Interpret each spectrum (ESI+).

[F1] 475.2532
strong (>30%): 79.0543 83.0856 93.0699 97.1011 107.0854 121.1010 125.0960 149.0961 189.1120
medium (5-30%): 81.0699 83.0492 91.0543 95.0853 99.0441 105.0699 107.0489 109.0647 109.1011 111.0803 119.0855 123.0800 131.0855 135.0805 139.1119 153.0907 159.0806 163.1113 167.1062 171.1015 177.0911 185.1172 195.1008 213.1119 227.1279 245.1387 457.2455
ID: Best ion formula, uncertain: C23H39O10+. Another ion of the same compound would help confirm this. Confidence 0.81. RT 3.9 min.
Assigned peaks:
- m/z 79.0543 C6H7+
- m/z 81.0699 C6H9+
- m/z 83.0492 C5H7O+
- m/z 83.0856 C6H11+
- m/z 91.0543 C7H7+
- m/z 93.0699 C7H9+
- m/z 95.0853 C7H11+
- m/z 97.1011 C7H13+
- m/z 99.0441 C5H7O2+
- m/z 105.0699 C8H9+
- m/z 107.0489 C7H7O+
- m/z 107.0854 C8H11+
- m/z 109.0647 C7H9O+
- m/z 109.1011 C8H13+
- m/z 111.0803 C7H11O+
- m/z 119.0855 C9H11+
- m/z 131.0855 C10H11+
- m/z 139.1119 C9H15O+
- m/z 149.0961 C10H13O+
- m/z 153.0907 C9H13O2+
- m/z 159.0806 C11H11O+
- m/z 163.1113 C11H15O+
- m/z 167.1062 C10H15O2+
- m/z 171.1015 C9H15O3+
- m/z 177.0911 C11H13O2+
- m/z 185.1172 C10H17O3+
- m/z 189.1120 C9H17O4+
- m/z 195.1008 C11H15O3+
- m/z 213.1119 C11H17O4+
- m/z 227.1279 C12H19O4+
- m/z 245.1387 C12H21O5+

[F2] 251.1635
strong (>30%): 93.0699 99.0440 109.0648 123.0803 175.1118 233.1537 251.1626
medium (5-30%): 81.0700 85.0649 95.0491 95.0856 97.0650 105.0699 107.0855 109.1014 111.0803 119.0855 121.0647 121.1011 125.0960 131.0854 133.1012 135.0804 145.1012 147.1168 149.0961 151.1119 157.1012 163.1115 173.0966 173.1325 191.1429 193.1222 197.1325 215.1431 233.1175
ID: Level 3: related to the [M+H]+ ion of 1-methyl-4-(6-methylhept-5-en-2-yl)-2,3-dioxabicyclo[2.2.2]oct-5-ene, CC(C)=CCCC(C)C12C=CC(C)(CC1)OO2, with +O -H2 (+13.9793 Da). That gives C15H22O3 ([M+H]+). The scaffold is a hypothesis. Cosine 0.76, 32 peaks. RT 3.9 min.
Assigned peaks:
- m/z 81.0700 C6H9+
- m/z 85.0649 C5H9O+
- m/z 93.0699 C7H9+
- m/z 95.0491 C6H7O+
- m/z 95.0856 C7H11+
- m/z 97.0650 C6H9O+
- m/z 99.0440 C5H7O2+
- m/z 105.0699 C8H9+
- m/z 107.0855 C8H11+
- m/z 109.0648 C7H9O+
- m/z 109.1014 C8H13+
- m/z 111.0803 C7H11O+
- m/z 119.0855 C9H11+
- m/z 121.0647 C8H9O+
- m/z 131.0854 C10H11+
- m/z 133.1012 C10H13+
- m/z 145.1012 C11H13+
- m/z 147.1168 C11H15+
- m/z 149.0961 C10H13O+
- m/z 151.1119 C10H15O+
- m/z 163.1115 C11H15O+ loss of C4H8O2
- m/z 173.0966 C12H13O+ loss of C3H10O2
- m/z 175.1118 C12H15O+ loss of C3H8O2
- m/z 191.1429 C13H19O+ loss of C2H4O2
- m/z 193.1222 C12H17O2+ loss of C3H6O
- m/z 215.1431 C15H19O+ loss of 2 H2O
- m/z 233.1537 C15H21O2+ loss of H2O
- m/z 251.1626 C15H23O3+ precursor

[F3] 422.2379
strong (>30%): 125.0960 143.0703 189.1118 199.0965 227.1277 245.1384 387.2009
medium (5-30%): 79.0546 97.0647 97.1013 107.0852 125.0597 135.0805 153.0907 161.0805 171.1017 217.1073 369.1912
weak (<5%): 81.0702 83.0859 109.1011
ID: Best ion formula, uncertain: C19H36NO9+. RT 3.9 min.
Assigned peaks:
- m/z 79.0546 C6H7+
- m/z 81.0702 C6H9+
- m/z 83.0859 C6H11+
- m/z 97.0647 C6H9O+
- m/z 97.1013 C7H13+
- m/z 107.0852 C8H11+
- m/z 109.1011 C8H13+
- m/z 125.0597 C7H9O2+
- m/z 143.0703 C7H11O3+
- m/z 153.0907 C9H13O2+
- m/z 161.0805 C7H13O4+
- m/z 171.1017 C9H15O3+
- m/z 189.1118 C9H17O4+
- m/z 199.0965 C10H15O4+
- m/z 217.1073 C10H17O5+
- m/z 227.1277 C12H19O4+
- m/z 245.1384 C12H21O5+
- m/z 369.1912 C19H29O7+ loss of 2 H2O + NH3
- m/z 387.2009 C19H31O8+ loss of H2O + NH3

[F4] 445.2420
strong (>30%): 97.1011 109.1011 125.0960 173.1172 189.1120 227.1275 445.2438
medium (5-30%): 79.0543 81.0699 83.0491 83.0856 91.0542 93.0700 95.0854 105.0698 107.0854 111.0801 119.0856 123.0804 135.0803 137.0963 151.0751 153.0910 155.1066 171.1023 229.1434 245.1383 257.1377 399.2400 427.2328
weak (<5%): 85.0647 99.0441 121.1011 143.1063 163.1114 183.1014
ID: Best ion formula, uncertain: C22H37O9+. Confidence 0.88. RT 4.1 min.
Assigned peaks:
- m/z 79.0543 C6H7+
- m/z 81.0699 C6H9+
- m/z 83.0491 C5H7O+
- m/z 83.0856 C6H11+
- m/z 85.0647 C5H9O+
- m/z 91.0542 C7H7+
- m/z 93.0700 C7H9+
- m/z 95.0854 C7H11+
- m/z 97.1011 C7H13+
- m/z 99.0441 C5H7O2+
- m/z 105.0698 C8H9+
- m/z 107.0854 C8H11+
- m/z 109.1011 C8H13+
- m/z 111.0801 C7H11O+
- m/z 119.0856 C9H11+
- m/z 137.0963 C9H13O+
- m/z 143.1063 C8H15O2+
- m/z 151.0751 C9H11O2+
- m/z 153.0910 C9H13O2+
- m/z 155.1066 C9H15O2+
- m/z 163.1114 C11H15O+
- m/z 171.1023 C9H15O3+
- m/z 173.1172 C9H17O3+
- m/z 183.1014 C10H15O3+
- m/z 189.1120 C9H17O4+
- m/z 227.1275 C12H19O4+
- m/z 229.1434 C12H21O4+
- m/z 245.1383 C12H21O5+
- m/z 257.1377 C13H21O5+
- m/z 427.2328 C22H35O8+ loss of H2O
- m/z 445.2438 C22H37O9+ precursor

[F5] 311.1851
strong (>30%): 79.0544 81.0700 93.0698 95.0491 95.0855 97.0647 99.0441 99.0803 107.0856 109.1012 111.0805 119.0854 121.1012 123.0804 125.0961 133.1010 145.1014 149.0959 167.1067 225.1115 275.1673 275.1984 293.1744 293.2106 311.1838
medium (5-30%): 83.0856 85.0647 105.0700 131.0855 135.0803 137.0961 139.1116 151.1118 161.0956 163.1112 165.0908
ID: The ion is C17H27O5+. Another ion of the same compound would help confirm this. Confidence 0.97. RT 4.3 min.
Assigned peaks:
- m/z 79.0544 C6H7+
- m/z 81.0700 C6H9+
- m/z 83.0856 C6H11+
- m/z 85.0647 C5H9O+
- m/z 93.0698 C7H9+
- m/z 95.0491 C6H7O+
- m/z 95.0855 C7H11+
- m/z 97.0647 C6H9O+
- m/z 99.0441 C5H7O2+
- m/z 99.0803 C6H11O+
- m/z 105.0700 C8H9+
- m/z 107.0856 C8H11+
- m/z 109.1012 C8H13+
- m/z 111.0805 C7H11O+
- m/z 119.0854 C9H11+
- m/z 131.0855 C10H11+
- m/z 133.1010 C10H13+
- m/z 137.0961 C9H13O+
- m/z 139.1116 C9H15O+
- m/z 145.1014 C11H13+
- m/z 149.0959 C10H13O+
- m/z 151.1118 C10H15O+
- m/z 161.0956 C11H13O+
- m/z 163.1112 C11H15O+
- m/z 165.0908 C10H13O2+
- m/z 167.1067 C10H15O2+
- m/z 225.1115 C12H17O4+ loss of C5H10O
- m/z 293.1744 C17H25O4+ loss of H2O
- m/z 311.1838 C17H27O5+ precursor

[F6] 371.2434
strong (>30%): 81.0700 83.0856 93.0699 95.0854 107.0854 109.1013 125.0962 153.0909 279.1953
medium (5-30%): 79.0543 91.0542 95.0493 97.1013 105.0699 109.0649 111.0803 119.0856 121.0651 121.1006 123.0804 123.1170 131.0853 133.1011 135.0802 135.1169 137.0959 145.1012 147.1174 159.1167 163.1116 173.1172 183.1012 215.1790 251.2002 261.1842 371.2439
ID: Level 3: related to the [M+H]+ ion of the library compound, O=C(O)CCCCCCCCCCC(=O)CCCCC(=O)O, with +C3H4O (+56.0262 Da). Ion C20H35O6+, neutral C20H34O6. The formula is firmer than the structure. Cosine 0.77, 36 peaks. RT 4.3 min.
Assigned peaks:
- m/z 79.0543 C6H7+
- m/z 81.0700 C6H9+
- m/z 83.0856 C6H11+
- m/z 91.0542 C7H7+
- m/z 93.0699 C7H9+
- m/z 95.0854 C7H11+
- m/z 97.1013 C7H13+
- m/z 105.0699 C8H9+
- m/z 107.0854 C8H11+
- m/z 109.1013 C8H13+
- m/z 111.0803 C7H11O+
- m/z 119.0856 C9H11+
- m/z 121.0651 C8H9O+
- m/z 123.1170 C9H15+
- m/z 131.0853 C10H11+
- m/z 133.1011 C10H13+
- m/z 135.1169 C10H15+
- m/z 137.0959 C9H13O+
- m/z 145.1012 C11H13+
- m/z 147.1174 C11H15+
- m/z 153.0909 C9H13O2+
- m/z 159.1167 C12H15+
- m/z 163.1116 C11H15O+
- m/z 251.2002 C16H27O2+
- m/z 261.1842 C17H25O2+
- m/z 279.1953 C17H27O3+ loss of C3H8O3
- m/z 371.2439 C20H35O6+ precursor

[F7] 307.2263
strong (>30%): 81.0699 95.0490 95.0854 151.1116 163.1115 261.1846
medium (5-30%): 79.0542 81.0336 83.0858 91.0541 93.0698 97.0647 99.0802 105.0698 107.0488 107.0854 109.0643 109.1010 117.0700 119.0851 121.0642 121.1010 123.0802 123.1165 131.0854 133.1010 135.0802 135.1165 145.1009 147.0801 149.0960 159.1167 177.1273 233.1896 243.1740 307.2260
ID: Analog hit: FA 18:3;O | [M+H]+ | delta +12.0000 | +C. Ion C19H31O3+, neutral C19H30O3. The scaffold is a hypothesis. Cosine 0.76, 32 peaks. RT 5.8 min.
Assigned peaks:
- m/z 79.0542 C6H7+
- m/z 81.0336 C5H5O+
- m/z 81.0699 C6H9+
- m/z 83.0858 C6H11+
- m/z 91.0541 C7H7+
- m/z 93.0698 C7H9+
- m/z 95.0490 C6H7O+
- m/z 95.0854 C7H11+
- m/z 97.0647 C6H9O+
- m/z 99.0802 C6H11O+
- m/z 105.0698 C8H9+
- m/z 107.0488 C7H7O+
- m/z 107.0854 C8H11+
- m/z 109.0643 C7H9O+
- m/z 109.1010 C8H13+
- m/z 117.0700 C9H9+
- m/z 119.0851 C9H11+
- m/z 121.0642 C8H9O+
- m/z 123.1165 C9H15+
- m/z 131.0854 C10H11+
- m/z 133.1010 C10H13+
- m/z 135.1165 C10H15+
- m/z 145.1009 C11H13+
- m/z 147.0801 C10H11O+
- m/z 151.1116 C10H15O+
- m/z 159.1167 C12H15+
- m/z 163.1115 C11H15O+
- m/z 177.1273 C12H17O+
- m/z 307.2260 C19H31O3+ precursor

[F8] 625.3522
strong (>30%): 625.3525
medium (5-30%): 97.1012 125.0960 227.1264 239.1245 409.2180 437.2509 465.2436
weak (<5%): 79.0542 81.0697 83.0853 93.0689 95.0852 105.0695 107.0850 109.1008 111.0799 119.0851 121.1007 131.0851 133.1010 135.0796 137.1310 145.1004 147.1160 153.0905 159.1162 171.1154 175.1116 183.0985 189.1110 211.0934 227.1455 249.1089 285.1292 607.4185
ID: C31H54NaO11+; most likely C31H54O11 as [M+Na]+. No structure assigned. Another ion of the same compound would help confirm this. Confidence 0.92. RT 5.9 min.
Assigned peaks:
- m/z 79.0542 C6H7+
- m/z 81.0697 C6H9+
- m/z 83.0853 C6H11+
- m/z 93.0689 C7H9+
- m/z 95.0852 C7H11+
- m/z 97.1012 C7H13+
- m/z 105.0695 C8H9+
- m/z 107.0850 C8H11+
- m/z 109.1008 C8H13+
- m/z 111.0799 C7H11O+
- m/z 119.0851 C9H11+
- m/z 131.0851 C10H11+
- m/z 133.1010 C10H13+
- m/z 145.1004 C11H13+
- m/z 147.1160 C11H15+
- m/z 153.0905 C9H13O2+
- m/z 159.1162 C12H15+
- m/z 175.1116 C12H15O+
- m/z 183.0985 C8H16NaO3+
- m/z 189.1110 C9H17O4+
- m/z 211.0934 C9H16NaO4+
- m/z 239.1245 C11H20NaO4+
- m/z 249.1089 C12H18NaO4+
- m/z 409.2180 C20H34NaO7+
- m/z 437.2509 C22H38NaO7+
- m/z 465.2436 C23H38NaO8+
- m/z 625.3525 C31H54NaO11+ precursor

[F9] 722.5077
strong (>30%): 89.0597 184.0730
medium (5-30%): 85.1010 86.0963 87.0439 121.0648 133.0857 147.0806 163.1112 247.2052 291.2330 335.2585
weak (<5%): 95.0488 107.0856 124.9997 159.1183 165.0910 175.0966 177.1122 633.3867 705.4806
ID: Level 4: C41H73NO7P+. RT 6.3 min.
Assigned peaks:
- m/z 85.1010 C6H13+
- m/z 86.0963 C5H12N+
- m/z 87.0439 C4H7O2+
- m/z 95.0488 C6H7O+
- m/z 107.0856 C8H11+
- m/z 121.0648 C8H9O+
- m/z 124.9997 C2H6O4P+
- m/z 147.0806 C10H11O+
- m/z 163.1112 C11H15O+
- m/z 165.0910 C10H13O2+
- m/z 175.0966 C8H15O4+
- m/z 184.0730 C5H15NO4P+
- m/z 247.2052 C17H27O+
- m/z 335.2585 C21H35O3+

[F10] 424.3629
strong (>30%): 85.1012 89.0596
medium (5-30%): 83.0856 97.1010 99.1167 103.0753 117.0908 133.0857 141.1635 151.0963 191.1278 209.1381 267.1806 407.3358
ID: C22H50NO6+; most likely C22H46O6 as [M+NH4]+. No structure assigned. Class: Organooxygen compounds. Confidence 0.98. RT 6.6 min.
Assigned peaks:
- m/z 83.0856 C6H11+
- m/z 85.1012 C6H13+
- m/z 97.1010 C7H13+
- m/z 99.1167 C7H15+
- m/z 103.0753 C5H11O2+
- m/z 117.0908 C6H13O2+
- m/z 141.1635 C10H21+
- m/z 151.0963 C6H15O4+
- m/z 191.1278 C9H19O4+
- m/z 209.1381 C9H21O5+
- m/z 267.1806 C12H27O6+
- m/z 407.3358 C22H47O6+ loss of NH3
Possible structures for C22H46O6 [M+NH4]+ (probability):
- 0.17 CCCCCCCCCCOCC(C)OCC(C)OCCOCCOCCO (in silico)
- 0.83 none of these

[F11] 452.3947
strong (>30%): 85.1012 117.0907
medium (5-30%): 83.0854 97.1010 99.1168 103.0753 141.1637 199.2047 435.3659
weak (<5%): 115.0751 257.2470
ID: C24H54NO6+; most likely C24H50O6 as [M+NH4]+. No structure assigned. Class: Organooxygen compounds. Confidence 0.99. RT 7.2 min.
Assigned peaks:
- m/z 83.0854 C6H11+
- m/z 85.1012 C6H13+
- m/z 97.1010 C7H13+
- m/z 99.1168 C7H15+
- m/z 103.0753 C5H11O2+
- m/z 115.0751 C6H11O2+
- m/z 117.0907 C6H13O2+
- m/z 141.1637 C10H21+
- m/z 199.2047 C13H27O+
- m/z 435.3659 C24H51O6+ loss of NH3
Possible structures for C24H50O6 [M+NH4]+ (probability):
- 0.07 CCCCCCCCCCOCC(C)OCC(C)OCC(C)OCC(C)OCCO (in silico)
- 0.07 CCCCCCCCCCOCC(C)OCC(C)OCC(C)OCCOCCOC (in silico)
- 0.86 none of these

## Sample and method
Species named by the depositors: Homo sapiens
Mass spectrometer: Q Exactive
Sample: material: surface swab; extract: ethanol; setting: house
Project: Homechem LCMS data
